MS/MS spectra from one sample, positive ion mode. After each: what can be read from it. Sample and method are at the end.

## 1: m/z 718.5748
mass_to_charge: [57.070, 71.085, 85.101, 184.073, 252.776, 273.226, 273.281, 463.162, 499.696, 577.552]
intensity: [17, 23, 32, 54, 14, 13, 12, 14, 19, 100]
ion: ["C4H9+", "C5H11+", "C6H13+", "C5H15NO4P+", null, null, null, null, null, "C38H73O3+"]
Interpretation: Ion formula C40H81NO7P+; adduct and structure open.

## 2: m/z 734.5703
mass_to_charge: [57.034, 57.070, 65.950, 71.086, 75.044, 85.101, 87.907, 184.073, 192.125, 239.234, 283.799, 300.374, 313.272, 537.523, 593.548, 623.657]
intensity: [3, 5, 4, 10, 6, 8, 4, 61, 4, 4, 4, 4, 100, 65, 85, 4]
ion: [null, "C4H9+", null, "C5H11+", "C3H7O2+", "C6H13+", null, "C5H15NO4P+", null, null, null, null, "C19H37O3+", "C35H69O3+", "C38H73O4+", null]
Interpretation: Formula only (level 4): ion C40H81NO8P+; adduct uncertain.

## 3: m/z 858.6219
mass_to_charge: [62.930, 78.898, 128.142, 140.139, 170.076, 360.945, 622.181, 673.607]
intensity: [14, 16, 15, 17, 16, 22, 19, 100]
ion: [null, null, "C8H18N+", null, null, null, null, null]
Interpretation: Level 3: PS 41:2 | C47H88NO10P | [M+H]+.

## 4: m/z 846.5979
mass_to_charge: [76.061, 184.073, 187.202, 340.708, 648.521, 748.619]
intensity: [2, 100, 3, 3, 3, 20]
ion: [null, "C5H15NO4P+", null, null, null, "C49H82NO4+ loss of H3PO4"]
Interpretation: Precursor ion composition C49H85NO8P+; no structure assigned.

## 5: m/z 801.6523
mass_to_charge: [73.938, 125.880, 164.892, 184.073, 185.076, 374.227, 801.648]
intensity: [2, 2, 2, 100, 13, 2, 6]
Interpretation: No confident match or formula.

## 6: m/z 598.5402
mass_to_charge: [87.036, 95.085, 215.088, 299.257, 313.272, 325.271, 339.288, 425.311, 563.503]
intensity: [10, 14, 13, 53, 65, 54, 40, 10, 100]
ion: [null, "C7H11+", null, "C18H35O3+", "C19H37O3+", null, "C21H39O3+", null, "C36H67O4+ loss of H2O + NH3"]
Interpretation: Fragments are those of a diacylglycerol. Mass fits DG 33:1, C36H68O5, as [M+NH4]+.

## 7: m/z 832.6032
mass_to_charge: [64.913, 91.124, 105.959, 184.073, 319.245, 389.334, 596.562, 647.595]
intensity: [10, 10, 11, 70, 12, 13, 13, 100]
ion: [null, null, null, null, null, null, null, "C42H79O4+"]
Interpretation: Fragments are those of a phosphatidylserine. Mass fits PS 39:1, C45H86NO10P, as [M+H]+.

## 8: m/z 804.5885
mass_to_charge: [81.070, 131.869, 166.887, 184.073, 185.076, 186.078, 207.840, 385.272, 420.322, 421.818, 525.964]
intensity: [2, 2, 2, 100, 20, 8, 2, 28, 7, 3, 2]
ion: [null, null, null, "C5H15NO4P+", null, null, null, "C25H37O3+", "C22H47NO4P+", null, null]
Interpretation: Ion formula C47H83NO7P+; adduct and structure open. Class: Glycerophospholipids.

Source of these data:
Organism or sample type: Homo sapiens
Acquired on: Thermo Q Exactive Orbitrap
Strain: CWR22res
Material: prostate cancer cells
Genotype: THEM6 overexpression
Extract: butanol-methanol 1:1
Run details: chromatography: Reversed phase; Acquity CSH C18 (100 x 2.1mm, 1.7um); condition: CWR22res_T6_OE
Study: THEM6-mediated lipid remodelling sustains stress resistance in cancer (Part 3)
